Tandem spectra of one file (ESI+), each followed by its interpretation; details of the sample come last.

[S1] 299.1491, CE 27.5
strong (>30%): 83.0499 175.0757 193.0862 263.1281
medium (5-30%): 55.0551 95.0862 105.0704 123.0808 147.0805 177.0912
C15H23O6+; most likely C15H22O6 as [M+H]+. No structure assigned. (p = 0.91).
Peak formulas, by exact mass: 55.0551 = C4H7+; 83.0499 = C5H7O+; 95.0862 = C7H11+; 105.0704 = C8H9+; 123.0808 = C8H11O+; 147.0805 = C10H11O+; 177.0912 = C11H13O2+; 193.0862 = C11H13O3+; 263.1281 = C15H19O4+ loss of 2 H2O

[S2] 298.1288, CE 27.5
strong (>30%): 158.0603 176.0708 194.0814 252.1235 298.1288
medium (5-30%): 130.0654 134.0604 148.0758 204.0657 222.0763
C14H20NO6+; most likely C14H19NO6 as [M+H]+. No structure assigned. (p = 0.84).
Peak formulas, by exact mass: 130.0654 = C9H8N+; 134.0604 = C8H8NO+; 148.0758 = C9H10NO+; 158.0603 = C10H8NO+; 176.0708 = C10H10NO2+; 194.0814 = C10H12NO3+; 204.0657 = C11H10NO3+ loss of C3H10O3; 222.0763 = C11H12NO4+ loss of C3H8O2; 252.1235 = C13H18NO4+ loss of CH2O2; 298.1288 = C14H20NO6+ (precursor)

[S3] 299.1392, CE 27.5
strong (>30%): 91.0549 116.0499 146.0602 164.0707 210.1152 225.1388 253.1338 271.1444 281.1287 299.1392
C17H19N2O3+; most likely C17H18N2O3 as [M+H]+. No structure assigned. (p = 0.90).
Peak formulas, by exact mass: 91.0549 = C7H7+; 116.0499 = C8H6N+; 146.0602 = C9H8NO+; 164.0707 = C9H10NO2+; 210.1152 = C14H14N2+•; 225.1388 = C15H17N2+ loss of C2H2O3; 253.1338 = C16H17N2O+ loss of CH2O2; 271.1444 = C16H19N2O2+ loss of CO; 281.1287 = C17H17N2O2+ loss of H2O; 299.1392 = C17H19N2O3+ (precursor)

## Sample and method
Study organism: Euonymus alatus
Instrument: Q Exactive
Project: Reference metabolome of Euonymus alatus, several tissues, redundant spectra removed
